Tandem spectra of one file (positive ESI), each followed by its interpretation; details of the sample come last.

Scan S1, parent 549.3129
strong (>30%): 257.1505 [C12H21N2O4+] 275.1617
medium (5-30%): 111.0805 [C7H11O+] 112.0866 129.0653 [C5H9N2O2+] 145.0606 [C5H9N2O3+] 147.0788 222.0497 [C9H8N3O4+] 239.1449 [C17H19O+] 240.1215 258.1539 276.1661 421.4959 529.0059
Assignment: Composition C24H45N4O10+; not identified further. RT 2.1 min.

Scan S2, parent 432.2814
strong (>30%): 133.0868 [C6H13O3+] 415.2554 [C18H39O10+ (NH3 lost)] 416.2506 [C17H38NO10+ (CH4 lost)]
medium (5-30%): 134.0902 134.1064 136.1027 139.9304 177.1152 222.1386 271.0378 287.0958 309.1885 314.9988 328.2314
Assignment: Composition C18H42NO10+; not identified further. Another ion of the same compound would help confirm this. RT 2.7 min.

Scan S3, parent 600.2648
strong (>30%): 249.1122 [C14H17O4+] 267.1246
medium (5-30%): 187.0753 [C12H11O2+] 250.1169 268.1246
weak (<5%): 87.0172 159.0834 219.0989 233.1149 237.1126 251.1311 269.1227 429.1760 531.0423
Assignment: Composition C28H42NO13+; not identified further. RT 2.8 min.

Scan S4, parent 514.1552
strong (>30%): 181.0484 [C9H9O4+]
medium (5-30%): 123.0500 151.0395 [C8H7O3+] 173.0773 182.0559 182.0824 [C9H12NO3+] 193.0835 199.0638 241.0884 282.1289 [C21H16N+] 309.1341 [C16H21O6+] 325.0911 [C15H17O8+ (C7H11NO5 lost)] 343.1002 [C15H19O9+ (C7H9NO4 lost)] 344.0979 [C14H18NO9+ (C8H10O4 lost)]
Assignment: Composition C22H28NO13+; not identified further. RT 3.0 min.

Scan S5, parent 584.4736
strong (>30%): 133.0861 [C6H13O3+] 567.4459 [C30H63O9+ (NH3 lost)] 584.4745 [C30H66NO9+ precursor]
medium (5-30%): 87.0433 [C4H7O2+] 89.0595 [C4H9O2+] 90.0644 92.0886 113.1337 [C8H17+] 177.1131 [C8H17O4+] 197.2232 221.1396 [C10H21O5+] 287.2341 [C20H31O+] 568.4515
weak (<5%): 265.1671
Assignment: Ion C30H66NO9+, likely [M+NH4]+ of C30H62O9; structure open. RT 7.6 min.
Structure candidates for C30H62O9 [M+NH4]+, most likely first: 51% CCCCCCCCCCCCCCOCCOCCOCCOCCOCCOCCOCCOCCO; 49% none of these

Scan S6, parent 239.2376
strong (>30%): 85.0998 [C6H13+ (C10H18O lost)] 95.0857 [C7H11+ (C9H20O lost)] 109.1050 123.1165 [C9H15+ (C7H16O lost)] 181.0862
medium (5-30%): 83.0824 99.1160 [C7H15+ (C9H16O lost)] 100.1140 118.1537 195.1222 195.9923
Assignment: Ion C16H31O+, likely [M+H]+ of C16H30O; structure open. RT 7.9 min.
Structure candidates for C16H30O [M+H]+, most likely first: 44% Muscone, CC1CCCCCCCCCCCCC(=O)C1; 5% 14-Methylpentadec-10-en-2-one, CC(=O)CCCCCCCC=CCCC(C)C; 3% hexadec-5-yn-7-ol, CCCCC#CC(O)CCCCCCCCC; 48% none of these

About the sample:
Species: Homo sapiens
Instrument: maXis
Sample metadata: treatment: personal products resumed; material: skin swab, Armpit; method: C18 positive ESI, maXis Q-TOF; time: week 9; clinical group: healthy
Study: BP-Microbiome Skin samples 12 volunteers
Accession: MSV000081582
